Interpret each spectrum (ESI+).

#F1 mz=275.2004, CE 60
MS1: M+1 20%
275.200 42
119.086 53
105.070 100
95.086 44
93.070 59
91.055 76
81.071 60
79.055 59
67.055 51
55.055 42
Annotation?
Ion formula C18H27O2+; adduct and structure open. Confidence 1.00. RT = 436 s.
Fragment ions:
- 55.055: C4H7+
- 67.055: C5H7+
- 79.055: C6H7+
- 81.071: C6H9+
- 91.055: C7H7+
- 93.070: C7H9+
- 95.086: C7H11+
- 105.070: C8H9+
- 119.086: C9H11+
- 275.200: C18H27O2+ precursor

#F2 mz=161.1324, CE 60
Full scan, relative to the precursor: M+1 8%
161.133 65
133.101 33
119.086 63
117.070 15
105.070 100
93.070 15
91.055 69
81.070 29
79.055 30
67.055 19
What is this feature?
Ion formula C12H17+; adduct and structure open. Confidence 0.99. RT = 438 s.
Fragment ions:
- 67.055: C5H7+ (C7H10 lost)
- 79.055: C6H7+ (C6H10 lost)
- 81.070: C6H9+ (C6H8 lost)
- 91.055: C7H7+ (C5H10 lost)
- 93.070: C7H9+ (C5H8 lost)
- 105.070: C8H9+ (C4H8 lost)
- 117.070: C9H9+ (C3H8 lost)
- 119.086: C9H11+ (C3H6 lost)
- 133.101: C10H13+ (C2H4 lost)
- 161.133: C12H17+ precursor

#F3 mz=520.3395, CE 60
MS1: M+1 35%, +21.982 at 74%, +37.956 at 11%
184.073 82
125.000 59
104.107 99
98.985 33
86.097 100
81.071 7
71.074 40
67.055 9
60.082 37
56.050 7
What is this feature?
[M+H]+ of LPC 18:2, C26H50NO7P (rule-based lipid annotation). RT = 438 s.
Fragment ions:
- 56.050: C3H6N+
- 60.082: C3H10N+
- 67.055: C5H7+
- 81.071: C6H9+
- 86.097: C5H12N+
- 98.985: H4O4P+
- 104.107: C5H14NO+
- 125.000: C2H6O4P+
- 184.073: C5H15NO4P+

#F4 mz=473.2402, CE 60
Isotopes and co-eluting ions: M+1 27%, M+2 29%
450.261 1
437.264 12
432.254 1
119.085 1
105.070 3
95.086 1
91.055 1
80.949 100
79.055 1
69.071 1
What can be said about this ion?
No confident match or formula. RT = 440 s

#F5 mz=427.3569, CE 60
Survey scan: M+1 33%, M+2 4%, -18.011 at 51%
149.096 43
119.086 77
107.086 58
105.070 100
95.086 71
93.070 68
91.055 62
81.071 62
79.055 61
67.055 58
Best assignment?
Ion formula C29H47O2+; adduct and structure open. Likely class: Prenol lipids. Confidence 0.99. RT = 442 s.
Fragment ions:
- 67.055: C5H7+
- 79.055: C6H7+
- 81.071: C6H9+
- 91.055: C7H7+
- 93.070: C7H9+
- 95.086: C7H11+
- 105.070: C8H9+
- 107.086: C8H11+
- 119.086: C9H11+
- 149.096: C10H13O+

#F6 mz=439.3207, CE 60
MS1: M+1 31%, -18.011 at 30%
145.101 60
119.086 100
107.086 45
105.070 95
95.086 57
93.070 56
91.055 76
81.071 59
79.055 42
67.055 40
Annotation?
Ion formula C29H43O3+; adduct and structure open. Confidence 1.00. RT = 449 s.
Fragment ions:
- 67.055: C5H7+
- 79.055: C6H7+
- 81.071: C6H9+
- 91.055: C7H7+
- 93.070: C7H9+
- 95.086: C7H11+
- 105.070: C8H9+
- 107.086: C8H11+
- 119.086: C9H11+
- 145.101: C11H13+

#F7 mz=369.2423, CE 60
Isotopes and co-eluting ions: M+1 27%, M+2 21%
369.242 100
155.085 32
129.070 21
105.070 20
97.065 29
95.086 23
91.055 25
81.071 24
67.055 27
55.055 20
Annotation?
Ion formula C24H33O3+; adduct and structure open. Confidence 0.96. RT = 451 s.
Fragment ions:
- 55.055: C4H7+
- 67.055: C5H7+
- 81.071: C6H9+
- 91.055: C7H7+
- 95.086: C7H11+
- 97.065: C6H9O+
- 105.070: C8H9+
- 129.070: C10H9+
- 155.085: C12H11+
- 369.242: C24H33O3+ precursor

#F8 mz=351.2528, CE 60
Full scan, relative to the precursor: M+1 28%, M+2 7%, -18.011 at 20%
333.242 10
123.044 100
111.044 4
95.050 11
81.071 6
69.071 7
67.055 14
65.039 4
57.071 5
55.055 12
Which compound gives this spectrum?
Ion C21H35O4+, likely [M+H]+ of C21H34O4; structure open. Confidence 0.95. RT = 458 s.
Fragment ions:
- 55.055: C4H7+
- 57.071: C4H9+
- 65.039: C5H5+
- 67.055: C5H7+
- 69.071: C5H9+
- 81.071: C6H9+
- 95.050: C6H7O+
- 123.044: C7H7O2+
Ranked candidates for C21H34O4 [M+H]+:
- 9% O=C(O)CCCCCCCCCCCCCCc1cc(O)cc(O)c1 (in silico)
- 6% [(2R)-1-(3,5-dihydroxyphenyl)tridecan-2-yl] acetate, CCCCCCCCCCCC(Cc1cc(O)cc(O)c1)OC(C)=O
- 85% none of these

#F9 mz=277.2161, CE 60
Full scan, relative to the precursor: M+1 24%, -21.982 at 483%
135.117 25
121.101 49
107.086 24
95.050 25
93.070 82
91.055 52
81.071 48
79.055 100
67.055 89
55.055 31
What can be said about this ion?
Ion formula C18H29O2+; adduct and structure open. Confidence 1.00. RT = 462 s.
Fragment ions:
- 55.055: C4H7+
- 67.055: C5H7+
- 79.055: C6H7+
- 81.071: C6H9+
- 91.055: C7H7+
- 93.070: C7H9+
- 95.050: C6H7O+
- 107.086: C8H11+
- 121.101: C9H13+
- 135.117: C10H15+

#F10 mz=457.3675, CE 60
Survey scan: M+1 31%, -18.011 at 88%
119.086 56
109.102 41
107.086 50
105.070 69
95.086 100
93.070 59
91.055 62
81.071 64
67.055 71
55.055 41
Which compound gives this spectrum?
Ion formula C30H49O3+; adduct and structure open. Confidence 1.00. RT = 462 s.
Fragment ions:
- 55.055: C4H7+
- 67.055: C5H7+
- 81.071: C6H9+
- 91.055: C7H7+
- 93.070: C7H9+
- 95.086: C7H11+
- 105.070: C8H9+
- 107.086: C8H11+
- 109.102: C8H13+
- 119.086: C9H11+

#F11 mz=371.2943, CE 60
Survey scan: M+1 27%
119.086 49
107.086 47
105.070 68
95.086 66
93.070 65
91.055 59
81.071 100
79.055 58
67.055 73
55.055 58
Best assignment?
Ion formula C25H39O2+; adduct and structure open. Confidence 1.00. RT = 466 s.
Fragment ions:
- 55.055: C4H7+
- 67.055: C5H7+
- 79.055: C6H7+
- 81.071: C6H9+
- 91.055: C7H7+
- 93.070: C7H9+
- 95.086: C7H11+
- 105.070: C8H9+
- 107.086: C8H11+
- 119.086: C9H11+
Ranked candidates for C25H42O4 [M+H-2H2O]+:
- 8% Methyl Deoxycholate, COC(=O)CCC(C)C1CCC2C3CCC4CC(O)CCC4(C)C3CC(O)C12C
- 3% COC(=O)CCC(C)C1CCC2C3CCC4CC(O)CCC4(C)C3C(O)CC12C
- 89% none of these

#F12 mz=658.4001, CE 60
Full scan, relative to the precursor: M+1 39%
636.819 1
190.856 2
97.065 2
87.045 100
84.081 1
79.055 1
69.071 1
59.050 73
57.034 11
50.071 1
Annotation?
No annotation. RT = 466 s

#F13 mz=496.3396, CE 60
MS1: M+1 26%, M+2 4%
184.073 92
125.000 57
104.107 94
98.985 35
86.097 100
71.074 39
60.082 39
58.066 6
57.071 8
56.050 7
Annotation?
Fragments are those of a lysophosphatidylcholine. Mass fits LPC 16:0, C24H50NO7P, as [M+H]+. Branching and the place of the chain on the backbone are not determined. RT = 468 s.
Fragment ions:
- 56.050: C3H6N+
- 57.071: C4H9+
- 58.066: C3H8N+
- 60.082: C3H10N+
- 86.097: C5H12N+
- 98.985: H4O4P+
- 104.107: C5H14NO+
- 125.000: C2H6O4P+
- 184.073: C5H15NO4P+

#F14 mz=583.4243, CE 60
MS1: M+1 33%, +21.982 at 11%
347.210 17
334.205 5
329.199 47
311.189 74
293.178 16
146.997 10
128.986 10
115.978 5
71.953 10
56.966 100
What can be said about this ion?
Not annotated. RT = 468 s

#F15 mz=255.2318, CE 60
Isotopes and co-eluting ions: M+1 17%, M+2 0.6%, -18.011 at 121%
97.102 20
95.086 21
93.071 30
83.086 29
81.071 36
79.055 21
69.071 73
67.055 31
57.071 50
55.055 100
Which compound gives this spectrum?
Ion formula C16H31O2+; adduct and structure open. Likely class: Fatty Acyls. Confidence 1.00. RT = 470 s.
Fragment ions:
- 55.055: C4H7+
- 57.071: C4H9+
- 67.055: C5H7+
- 69.071: C5H9+
- 79.055: C6H7+
- 81.071: C6H9+
- 83.086: C6H11+
- 93.071: C7H9+
- 95.086: C7H11+
- 97.102: C7H13+

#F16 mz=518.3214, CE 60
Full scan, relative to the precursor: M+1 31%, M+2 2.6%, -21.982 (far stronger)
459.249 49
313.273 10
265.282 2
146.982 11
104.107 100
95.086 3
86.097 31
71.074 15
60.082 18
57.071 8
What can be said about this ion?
Lipid LPC 16:0 (C24H50NO7P, [M+Na]+), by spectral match. The spectrum gives chain length, not branching or attachment site. RT = 473 s.
Fragment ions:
- 86.097: C5H12N+
- 95.086: C7H11+
- 104.107: C5H14NO+
- 146.982: C2H5NaO4P+

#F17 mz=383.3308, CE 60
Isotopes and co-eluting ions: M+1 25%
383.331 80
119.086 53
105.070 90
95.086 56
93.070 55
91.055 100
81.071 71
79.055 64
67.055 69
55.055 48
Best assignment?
Ion formula C27H43O+; adduct and structure open. Confidence 1.00. RT = 481 s.
Fragment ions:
- 55.055: C4H7+
- 67.055: C5H7+
- 79.055: C6H7+
- 81.071: C6H9+
- 91.055: C7H7+
- 93.070: C7H9+
- 95.086: C7H11+
- 105.070: C8H9+
- 119.086: C9H11+
- 383.331: C27H43O+ precursor

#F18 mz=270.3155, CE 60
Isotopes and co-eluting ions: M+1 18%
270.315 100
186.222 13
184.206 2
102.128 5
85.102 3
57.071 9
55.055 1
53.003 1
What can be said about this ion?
Ion formula C18H40N+; adduct and structure open. Confidence 1.00. RT = 483 s.
Fragment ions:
- 55.055: C4H7+
- 57.071: C4H9+
- 85.102: C6H13+
- 102.128: C6H16N+
- 184.206: C12H26N+ (C6H14 lost)
- 186.222: C12H28N+ (C6H12 lost)
- 270.315: C18H40N+ precursor

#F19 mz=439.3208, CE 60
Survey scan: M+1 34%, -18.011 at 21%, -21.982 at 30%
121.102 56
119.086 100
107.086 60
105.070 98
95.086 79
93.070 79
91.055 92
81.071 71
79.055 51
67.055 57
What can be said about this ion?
Ion formula C29H43O3+; adduct and structure open. Confidence 1.00. RT = 483 s.
Fragment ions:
- 67.055: C5H7+
- 79.055: C6H7+
- 81.071: C6H9+
- 91.055: C7H7+
- 93.070: C7H9+
- 95.086: C7H11+
- 105.070: C8H9+
- 107.086: C8H11+
- 119.086: C9H11+
- 121.102: C9H13+

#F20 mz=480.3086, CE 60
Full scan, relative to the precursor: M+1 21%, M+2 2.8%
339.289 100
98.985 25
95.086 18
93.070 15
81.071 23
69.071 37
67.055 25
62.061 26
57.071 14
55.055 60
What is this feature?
lysophosphatidylethanolamine; LPE 18:1; C23H46NO7P; [M+H]+. The chain is known only by its carbons and double bonds. RT = 486 s.
Fragment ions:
- 55.055: C4H7+
- 57.071: C4H9+
- 62.061: C2H8NO+
- 67.055: C5H7+
- 69.071: C5H9+
- 81.071: C6H9+
- 93.070: C7H9+
- 95.086: C7H11+
- 98.985: H4O4P+

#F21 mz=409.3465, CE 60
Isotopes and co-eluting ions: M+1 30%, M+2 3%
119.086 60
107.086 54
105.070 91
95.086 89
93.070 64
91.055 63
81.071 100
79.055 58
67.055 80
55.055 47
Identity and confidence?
Ion formula C29H45O+; adduct and structure open. Confidence 0.99. RT = 494 s.
Fragment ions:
- 55.055: C4H7+
- 67.055: C5H7+
- 79.055: C6H7+
- 81.071: C6H9+
- 91.055: C7H7+
- 93.070: C7H9+
- 95.086: C7H11+
- 105.070: C8H9+
- 107.086: C8H11+
- 119.086: C9H11+

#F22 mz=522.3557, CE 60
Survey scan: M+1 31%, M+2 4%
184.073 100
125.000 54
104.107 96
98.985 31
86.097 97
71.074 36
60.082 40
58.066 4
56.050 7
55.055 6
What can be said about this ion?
[M+H]+ of LPC 18:1, C26H52NO7P (rule-based lipid annotation). RT = 494 s.
Fragment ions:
- 55.055: C4H7+
- 56.050: C3H6N+
- 58.066: C3H8N+
- 60.082: C3H10N+
- 86.097: C5H12N+
- 98.985: H4O4P+
- 104.107: C5H14NO+
- 125.000: C2H6O4P+
- 184.073: C5H15NO4P+

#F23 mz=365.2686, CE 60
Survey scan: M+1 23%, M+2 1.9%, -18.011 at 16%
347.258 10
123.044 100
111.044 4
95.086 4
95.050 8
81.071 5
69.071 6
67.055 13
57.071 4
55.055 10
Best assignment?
Ion C22H37O4+, likely [M+H]+ of C22H36O4; structure open. Confidence 0.97. RT = 496 s.
Fragment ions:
- 55.055: C4H7+
- 67.055: C5H7+
- 69.071: C5H9+
- 81.071: C6H9+
- 95.050: C6H7O+
- 111.044: C6H7O2+
- 123.044: C7H7O2+
Ranked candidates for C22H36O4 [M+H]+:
- 8% O=C(O)CCCCCCCCCCCCCCCc1cc(O)cc(O)c1 (in silico)
- 3% CC(CCCCCCCCCCCCCc1cc(O)cc(O)c1)C(=O)O (in silico)
- 89% none of these

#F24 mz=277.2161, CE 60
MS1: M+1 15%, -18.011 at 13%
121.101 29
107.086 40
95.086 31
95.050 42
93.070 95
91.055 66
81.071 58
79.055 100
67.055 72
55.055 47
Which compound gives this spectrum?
Ion formula C18H29O2+; adduct and structure open. Confidence 1.00. RT = 501 s.
Fragment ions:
- 55.055: C4H7+
- 67.055: C5H7+
- 79.055: C6H7+
- 81.071: C6H9+
- 91.055: C7H7+
- 93.070: C7H9+
- 95.050: C6H7O+
- 95.086: C7H11+
- 107.086: C8H11+
- 121.101: C9H13+

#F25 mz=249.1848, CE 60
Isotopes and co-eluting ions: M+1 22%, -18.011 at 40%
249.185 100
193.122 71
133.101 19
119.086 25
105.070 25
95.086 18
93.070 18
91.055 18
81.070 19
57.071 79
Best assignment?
Ion C16H25O2+, likely [M+H]+ of C16H24O2; structure open. Confidence 0.91. RT = 501 s.
Fragment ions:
- 57.071: C4H9+
- 81.070: C6H9+
- 91.055: C7H7+
- 93.070: C7H9+
- 95.086: C7H11+
- 105.070: C8H9+
- 119.086: C9H11+
- 133.101: C10H13+
- 193.122: C12H17O2+ (C4H8 lost)
- 249.185: C16H25O2+ precursor

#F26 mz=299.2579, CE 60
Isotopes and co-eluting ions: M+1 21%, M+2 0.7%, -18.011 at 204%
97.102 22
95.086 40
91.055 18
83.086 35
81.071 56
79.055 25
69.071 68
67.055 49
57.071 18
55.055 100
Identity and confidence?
Ion formula C18H35O3+; adduct and structure open. Confidence 1.00. RT = 509 s.
Fragment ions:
- 55.055: C4H7+
- 57.071: C4H9+
- 67.055: C5H7+
- 69.071: C5H9+
- 79.055: C6H7+
- 81.071: C6H9+
- 83.086: C6H11+
- 91.055: C7H7+
- 95.086: C7H11+
- 97.102: C7H13+

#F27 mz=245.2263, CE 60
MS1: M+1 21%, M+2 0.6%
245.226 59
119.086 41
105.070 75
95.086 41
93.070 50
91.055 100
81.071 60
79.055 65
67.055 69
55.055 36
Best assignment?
Ion formula C18H29+; adduct and structure open. Confidence 1.00. RT = 511 s.
Fragment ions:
- 55.055: C4H7+
- 67.055: C5H7+
- 79.055: C6H7+
- 81.071: C6H9+
- 91.055: C7H7+
- 93.070: C7H9+
- 95.086: C7H11+
- 105.070: C8H9+
- 119.086: C9H11+
- 245.226: C18H29+ precursor

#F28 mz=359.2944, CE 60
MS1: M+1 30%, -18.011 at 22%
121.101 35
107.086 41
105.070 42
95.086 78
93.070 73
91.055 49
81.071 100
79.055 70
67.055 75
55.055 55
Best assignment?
Ion formula C24H39O2+; adduct and structure open. Confidence 1.00. RT = 513 s.
Fragment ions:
- 55.055: C4H7+
- 67.055: C5H7+
- 79.055: C6H7+
- 81.071: C6H9+
- 91.055: C7H7+
- 93.070: C7H9+
- 95.086: C7H11+
- 105.070: C8H9+
- 107.086: C8H11+
- 121.101: C9H13+

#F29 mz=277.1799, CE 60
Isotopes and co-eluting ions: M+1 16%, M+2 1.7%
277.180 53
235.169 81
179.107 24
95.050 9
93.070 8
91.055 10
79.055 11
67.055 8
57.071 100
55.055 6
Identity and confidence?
Ion formula C17H25O3+; adduct and structure open. Confidence 1.00. RT = 516 s.
Fragment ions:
- 55.055: C4H7+
- 57.071: C4H9+
- 67.055: C5H7+
- 79.055: C6H7+
- 91.055: C7H7+
- 93.070: C7H9+
- 95.050: C6H7O+
- 179.107: C11H15O2+ (C6H10O lost)
- 277.180: C17H25O3+ precursor

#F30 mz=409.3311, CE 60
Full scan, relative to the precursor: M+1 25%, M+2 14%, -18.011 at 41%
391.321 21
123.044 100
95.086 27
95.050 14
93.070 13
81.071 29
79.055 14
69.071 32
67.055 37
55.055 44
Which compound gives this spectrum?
Ion C25H45O4+, likely [M+H]+ of C25H44O4; structure open. Confidence 0.99. RT = 516 s.
Fragment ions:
- 55.055: C4H7+
- 67.055: C5H7+
- 69.071: C5H9+
- 79.055: C6H7+
- 81.071: C6H9+
- 93.070: C7H9+
- 95.050: C6H7O+
- 95.086: C7H11+
- 123.044: C7H7O2+

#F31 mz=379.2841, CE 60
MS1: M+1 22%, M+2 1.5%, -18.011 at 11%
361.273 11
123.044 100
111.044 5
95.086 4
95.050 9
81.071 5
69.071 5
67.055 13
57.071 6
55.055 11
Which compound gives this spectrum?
Ion C23H39O4+, likely [M+H]+ of C23H38O4; structure open. Confidence 0.97. RT = 529 s.
Fragment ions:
- 55.055: C4H7+
- 57.071: C4H9+
- 67.055: C5H7+
- 69.071: C5H9+
- 81.071: C6H9+
- 95.050: C6H7O+
- 111.044: C6H7O2+
- 123.044: C7H7O2+
Ranked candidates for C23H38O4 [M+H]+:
- 11% 17-(3,5-dihydroxyphenyl)heptadecanoic acid, O=C(O)CCCCCCCCCCCCCCCCc1cc(O)cc(O)c1 (in silico)
- 89% none of these

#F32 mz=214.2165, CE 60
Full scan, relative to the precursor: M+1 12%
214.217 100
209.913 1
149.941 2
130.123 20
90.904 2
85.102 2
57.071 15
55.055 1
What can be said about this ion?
Ion C13H28NO+, likely [M+H]+ of C13H27NO; structure open. Confidence 1.00. RT = 533 s.
Fragment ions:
- 55.055: C4H7+
- 57.071: C4H9+
- 85.102: C6H13+
- 130.123: C7H16NO+ (C6H12 lost)
- 214.217: C13H28NO+ precursor
Ranked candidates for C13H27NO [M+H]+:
- 14% N-hexylheptanamide, CCCCCCNC(=O)CCCCCC
- 86% none of these

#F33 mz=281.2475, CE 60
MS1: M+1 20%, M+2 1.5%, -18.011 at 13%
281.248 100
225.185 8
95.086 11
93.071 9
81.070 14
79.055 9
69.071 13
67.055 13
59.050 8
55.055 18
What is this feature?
Ion C18H33O2+, likely [M+H]+ of C18H32O2; structure open. Likely class: Fatty Acyls. Confidence 0.98. RT = 540 s.
Fragment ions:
- 55.055: C4H7+
- 59.050: C3H7O+
- 67.055: C5H7+
- 69.071: C5H9+
- 79.055: C6H7+
- 81.070: C6H9+
- 93.071: C7H9+
- 95.086: C7H11+
- 225.185: C14H25O2+ (C4H8 lost)
- 281.248: C18H33O2+ precursor

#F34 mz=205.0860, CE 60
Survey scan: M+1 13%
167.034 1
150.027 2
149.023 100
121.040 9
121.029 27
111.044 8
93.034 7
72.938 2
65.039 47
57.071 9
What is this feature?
[M+H-H2O]+ of C12H14O4: Monobutyl phthalate, CCCCOC(=O)c1ccccc1C(=O)O, or an isomer much like it. Confidence 0.91. RT = 542 s.
Fragment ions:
- 57.071: C4H9+
- 65.039: C5H5+
- 93.034: C6H5O+
- 111.044: C6H7O2+ (C6H6O lost)
- 121.029: C7H5O2+ (C5H8O lost)
- 149.023: C8H5O3+ (C4H8 lost)
Ranked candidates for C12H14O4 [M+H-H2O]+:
- 47% Monobutyl phthalate, CCCCOC(=O)c1ccccc1C(=O)O
- 53% none of these

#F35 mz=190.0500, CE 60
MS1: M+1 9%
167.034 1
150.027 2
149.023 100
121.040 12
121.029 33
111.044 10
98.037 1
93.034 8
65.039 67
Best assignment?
Ion formula C10H8NO3+; adduct and structure open. Confidence 0.99. RT = 542 s.
Fragment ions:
- 65.039: C5H5+
- 93.034: C6H5O+ (C4H3NO2 lost)
- 121.029: C7H5O2+ (C3H3NO lost)
- 149.023: C8H5O3+ (C2H3N lost)

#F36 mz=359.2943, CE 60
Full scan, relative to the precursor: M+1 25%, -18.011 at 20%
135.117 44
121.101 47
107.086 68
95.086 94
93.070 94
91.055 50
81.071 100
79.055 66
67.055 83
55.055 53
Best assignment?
Ion formula C24H39O2+; adduct and structure open. Confidence 1.00. RT = 546 s.
Fragment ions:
- 55.055: C4H7+
- 67.055: C5H7+
- 79.055: C6H7+
- 81.071: C6H9+
- 91.055: C7H7+
- 93.070: C7H9+
- 95.086: C7H11+
- 107.086: C8H11+
- 121.101: C9H13+
- 135.117: C10H15+

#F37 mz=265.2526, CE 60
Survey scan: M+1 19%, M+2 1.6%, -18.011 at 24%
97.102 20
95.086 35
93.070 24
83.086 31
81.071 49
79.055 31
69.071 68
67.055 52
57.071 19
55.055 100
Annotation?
Ion C18H33O+, likely [M+H-H2O]+ of C18H34O2; structure open. Confidence 0.92. RT = 557 s.
Fragment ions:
- 55.055: C4H7+
- 57.071: C4H9+
- 67.055: C5H7+
- 69.071: C5H9+
- 79.055: C6H7+
- 81.071: C6H9+
- 83.086: C6H11+
- 93.070: C7H9+
- 95.086: C7H11+
- 97.102: C7H13+

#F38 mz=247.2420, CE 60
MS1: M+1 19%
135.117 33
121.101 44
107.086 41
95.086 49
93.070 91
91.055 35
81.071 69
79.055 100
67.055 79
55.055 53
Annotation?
Ion formula C18H31+; adduct and structure open. Confidence 0.99. RT = 557 s.
Fragment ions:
- 55.055: C4H7+
- 67.055: C5H7+
- 79.055: C6H7+
- 81.071: C6H9+
- 91.055: C7H7+
- 93.070: C7H9+
- 95.086: C7H11+
- 107.086: C8H11+
- 121.101: C9H13+
- 135.117: C10H15+
Ranked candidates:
- 19% octadeca-3,6,9,12-tetraene, CCC=CCC=CCC=CCC=CCCCCC as [M+H]+
- 7% octadeca-7,9,12-trien-6-ol, CCCCCC=CCC=CC=CC(O)CCCCC as [M+H-H2O]+
- 74% none of these

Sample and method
Species: Rattus norvegicus
MS platform: Thermo Q Exactive Orbitrap
Preparation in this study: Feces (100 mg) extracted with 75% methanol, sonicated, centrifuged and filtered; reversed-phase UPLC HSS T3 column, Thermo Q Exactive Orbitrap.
Run details: material: feces; health: CCl4-induced liver fibrosis; dose: 0.07875 g/kg body weight; time: 2 weeks; treatment: Rhododendron molle extract
Title: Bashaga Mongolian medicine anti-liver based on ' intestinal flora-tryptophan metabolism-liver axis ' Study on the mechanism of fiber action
